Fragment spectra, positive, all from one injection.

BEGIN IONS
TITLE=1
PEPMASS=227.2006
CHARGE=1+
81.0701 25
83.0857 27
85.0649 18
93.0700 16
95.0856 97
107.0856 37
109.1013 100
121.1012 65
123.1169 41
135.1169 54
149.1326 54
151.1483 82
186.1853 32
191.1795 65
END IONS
Ion formula C14H27O2+; adduct and structure open. Retention 9.7 min.
Annotated peaks: m/z 81.0701 C6H9+ | m/z 83.0857 C6H11+ | m/z 85.0649 C5H9O+ | m/z 93.0700 C7H9+ | m/z 95.0856 C7H11+ | m/z 107.0856 C8H11+ | m/z 109.1013 C8H13+ | m/z 123.1169 C9H15+ | m/z 149.1326 C11H17+ loss of C3H10O2 | m/z 151.1483 C11H19+ loss of C3H8O2 | m/z 191.1795 C14H23+ loss of 2 H2O

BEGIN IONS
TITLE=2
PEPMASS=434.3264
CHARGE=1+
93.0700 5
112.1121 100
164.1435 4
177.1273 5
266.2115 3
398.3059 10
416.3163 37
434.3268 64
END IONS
Ion formula C26H44NO4+; adduct and structure open. Retention 10.0 min.
Annotated peaks: m/z 93.0700 C7H9+ | m/z 112.1121 C7H14N+ | m/z 177.1273 C12H17O+ | m/z 398.3059 C26H40NO2+ loss of 2 H2O | m/z 416.3163 C26H42NO3+ loss of H2O | m/z 434.3268 C26H44NO4+ (precursor)

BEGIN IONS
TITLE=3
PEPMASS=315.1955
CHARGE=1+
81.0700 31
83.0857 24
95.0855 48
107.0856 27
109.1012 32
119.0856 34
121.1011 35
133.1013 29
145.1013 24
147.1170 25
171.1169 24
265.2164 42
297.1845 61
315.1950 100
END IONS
Ion formula C20H27O3+; adduct and structure open. Retention 10.0 min.
Annotated peaks: m/z 81.0700 C6H9+ | m/z 83.0857 C6H11+ | m/z 95.0855 C7H11+ | m/z 107.0856 C8H11+ | m/z 109.1012 C8H13+ | m/z 119.0856 C9H11+ | m/z 147.1170 C11H15+ | m/z 171.1169 C13H15+ | m/z 297.1845 C20H25O2+ loss of H2O | m/z 315.1950 C20H27O3+ (precursor)

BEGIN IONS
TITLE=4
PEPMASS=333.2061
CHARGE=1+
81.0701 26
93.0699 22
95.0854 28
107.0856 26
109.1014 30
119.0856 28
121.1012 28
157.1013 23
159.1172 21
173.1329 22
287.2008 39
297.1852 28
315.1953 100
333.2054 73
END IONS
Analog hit: 3,8,12,16-tetramethyl-7,18-dioxatricyclo[13.3.0.06,8]octadeca-2,11,15-trien-17-one | CC1=CCCC2(C)OC2CCC(C)=CC2OC(=O)C(C)=C2CC1 | [M+H]+ | delta +15.9949 | +O. Likely C20H28O4, observed as [M+H]+. The formula is firmer than the structure. Retention 9.7 min.
Annotated peaks: m/z 81.0701 C6H9+ | m/z 93.0699 C7H9+ | m/z 95.0854 C7H11+ | m/z 107.0856 C8H11+ | m/z 109.1014 C8H13+ | m/z 119.0856 C9H11+ | m/z 157.1013 C12H13+ | m/z 159.1172 C12H15+ | m/z 173.1329 C13H17+ | m/z 287.2008 C19H27O2+ loss of CH2O2 | m/z 297.1852 C20H25O2+ loss of 2 H2O | m/z 315.1953 C20H27O3+ loss of H2O | m/z 333.2054 C20H29O4+ (precursor)

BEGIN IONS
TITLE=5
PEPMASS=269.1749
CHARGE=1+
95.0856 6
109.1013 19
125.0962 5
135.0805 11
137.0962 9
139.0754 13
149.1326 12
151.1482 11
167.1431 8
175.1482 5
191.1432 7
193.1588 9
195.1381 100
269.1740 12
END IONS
Ion C15H25O4+, likely [M+H]+ of C15H24O4; structure open. Retention 9.8 min.
Annotated peaks: m/z 95.0856 C7H11+ | m/z 109.1013 C8H13+ | m/z 125.0962 C8H13O+ | m/z 135.0805 C9H11O+ | m/z 137.0962 C9H13O+ | m/z 139.0754 C8H11O2+ | m/z 149.1326 C11H17+ | m/z 151.1482 C11H19+ | m/z 167.1431 C11H19O+ | m/z 175.1482 C13H19+ loss of C2H6O4 | m/z 191.1432 C13H19O+ loss of C2H6O3 | m/z 193.1588 C13H21O+ loss of C2H4O3 | m/z 195.1381 C12H19O2+ loss of C3H6O2 | m/z 269.1740 C15H25O4+ (precursor)

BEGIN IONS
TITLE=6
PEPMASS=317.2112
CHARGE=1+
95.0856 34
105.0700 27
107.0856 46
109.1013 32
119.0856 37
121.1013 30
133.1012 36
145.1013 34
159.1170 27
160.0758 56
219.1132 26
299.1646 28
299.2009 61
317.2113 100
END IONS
Ion formula C20H29O3+; adduct and structure open. Retention 9.8 min.
Structure candidates for C20H28O3 [M+H]+, most likely first: CC1=CCCC2(C)OC2CCC(C)=CC2OC(=O)C(C)=C2CC1, p=8% | Koumbalone A, CC1=CC(=O)C(O)C(C)=CCC(=O)C(C)=CC2C(CC1)C2(C)C, p=4% | none of these, p=88%
Annotated peaks: m/z 95.0856 C7H11+ | m/z 105.0700 C8H9+ | m/z 107.0856 C8H11+ | m/z 109.1013 C8H13+ | m/z 119.0856 C9H11+ | m/z 159.1170 C12H15+ | m/z 299.2009 C20H27O2+ loss of H2O | m/z 317.2113 C20H29O3+ (precursor)

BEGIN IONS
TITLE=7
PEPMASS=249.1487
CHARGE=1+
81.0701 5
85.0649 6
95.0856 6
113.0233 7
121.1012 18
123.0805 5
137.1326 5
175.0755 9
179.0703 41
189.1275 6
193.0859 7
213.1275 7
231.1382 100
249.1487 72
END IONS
Ion C15H21O3+, likely [M+H]+ of C15H20O3; structure open. Retention 9.8 min.
Annotated peaks: m/z 81.0701 C6H9+ | m/z 85.0649 C5H9O+ | m/z 95.0856 C7H11+ | m/z 113.0233 C5H5O3+ | m/z 123.0805 C8H11O+ | m/z 137.1326 C10H17+ | m/z 175.0755 C11H11O2+ loss of C4H10O | m/z 179.0703 C10H11O3+ loss of C5H10 | m/z 189.1275 C13H17O+ loss of C2H4O2 | m/z 193.0859 C11H13O3+ loss of C4H8 | m/z 213.1275 C15H17O+ loss of 2 H2O | m/z 231.1382 C15H19O2+ loss of H2O | m/z 249.1487 C15H21O3+ (precursor)

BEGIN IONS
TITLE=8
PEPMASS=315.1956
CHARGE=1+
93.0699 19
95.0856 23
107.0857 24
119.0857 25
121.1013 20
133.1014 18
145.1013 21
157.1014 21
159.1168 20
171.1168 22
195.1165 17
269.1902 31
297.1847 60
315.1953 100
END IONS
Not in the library, but it fragments like 3,8,12,16-tetramethyl-7,18-dioxatricyclo[13.3.0.06,8]octadeca-2,11,15-trien-17-one (CC1=CCCC2(C)OC2CCC(C)=CC2OC(=O)C(C)=C2CC1) offset by -2.0157 = -H2. Formula C20H26O3, [M+H]+. The scaffold is a hypothesis. Retention 9.8 min.
Annotated peaks: m/z 93.0699 C7H9+ | m/z 95.0856 C7H11+ | m/z 107.0857 C8H11+ | m/z 119.0857 C9H11+ | m/z 157.1014 C12H13+ | m/z 159.1168 C12H15+ | m/z 171.1168 C13H15+ | m/z 195.1165 C15H15+ | m/z 269.1902 C19H25O+ loss of CH2O2 | m/z 297.1847 C20H25O2+ loss of H2O | m/z 315.1953 C20H27O3+ (precursor)

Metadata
Source given for the study: environmental samples
Instrument: Q Exactive
This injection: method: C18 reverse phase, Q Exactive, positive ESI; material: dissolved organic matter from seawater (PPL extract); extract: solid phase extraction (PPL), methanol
Project: Lab ETNP 2017 and 2018
Tags: DOM, marine metabolomes
MassIVE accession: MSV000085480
